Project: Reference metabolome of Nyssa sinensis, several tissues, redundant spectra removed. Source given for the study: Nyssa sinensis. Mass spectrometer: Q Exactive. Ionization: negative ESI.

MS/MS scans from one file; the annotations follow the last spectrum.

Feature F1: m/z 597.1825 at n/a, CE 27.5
59.0139 -- 520 "C2H3O2-"
61.9883 -- 694
69.0345 -- 225 "C4H5O-"
71.0138 -- 535 "C3H3O2-"
85.0294 -- 185 "C4H5O2-"
89.0245 -- 598 "C3H5O3-"
107.0138 -- 211
108.0218 -- 370 "C6H4O2-•"
109.0296 -- 261 "C6H5O2-"
125.0244 -- 458 "C6H5O3-"
135.0086 -- 305
149.0453 -- 222 "C5H9O5-"
152.0114 -- 739 "C7H4O4-•"
153.0194 -- 574 "C7H5O4-"
161.0244 -- 170 "C9H5O3-"
191.0560 -- 520 "C7H11O6-"
243.0660 -- 294 "C14H11O4-"
429.1035 -- 999 "C18H21O12- (loss of C9H12O3)"
Feature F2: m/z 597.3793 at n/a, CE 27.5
71.0502 -- 40 "C4H7O-"
95.0503 -- 27
109.0657 -- 27
125.0972 -- 29
135.0815 -- 54 "C9H11O-"
153.1285 -- 29
179.1442 -- 25
185.1183 -- 40 "C10H17O3-"
189.1284 -- 28
243.1757 -- 29
247.2066 -- 39
287.1653 -- 169 "C18H23O3-"
291.1967 -- 295 "C18H27O3-"
305.1754 -- 296 "C18H25O4-"
309.2069 -- 999 "C18H29O4-"
310.2108 -- 56
579.3679 -- 50
597.3799 -- 38 "C36H53O7- (precursor)"
Feature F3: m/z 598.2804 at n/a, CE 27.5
58.0298 -- 112 "C2H4NO-"
74.0248 -- 225 "C2H4NO2-"
86.0247 -- 107 "C3H4NO2-"
99.0564 -- 217 "C4H7N2O-"
128.0355 -- 655 "C5H6NO3-"
135.0565 -- 62 "C7H7N2O-"
143.0462 -- 863 "C5H7N2O3-"
146.0462 -- 84 "C5H8NO4-"
153.0671 -- 46 "C7H9N2O2-"
167.0463 -- 43 "C7H7N2O3-"
167.0825 -- 46 "C8H11N2O2-"
179.0462 -- 214 "C8H7N2O3-"
210.0885 -- 201 "C9H12N3O3-"
254.0783 -- 486 "C10H12N3O5-"
272.0887 -- 999 "C10H14N3O6-"
325.1843 -- 51
580.2676 -- 42
598.2803 -- 283 "C28H44N3O9S- (precursor)"

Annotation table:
F1 (597.1825): Ion formula C27H33O15-; adduct and structure open. Estimated probability 0.99.
F2 (597.3793): Ion formula probably C36H53O7-.
F3 (598.2804): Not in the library, but it fragments like 14,15-LTC4 (LMFA03020031) (CCCCCC(O)C(C=CC=CC=CCC=CCCCC(=O)O)SCC(N=C(O)CCC(N)C(=O)O)C(O)=NCC(=O)O) offset by -26.0157 = -C2H2. (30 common, 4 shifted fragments) Likely C28H45N3O9S, observed as [M-H]-. Most simply C2H2 fewer, position undetermined.
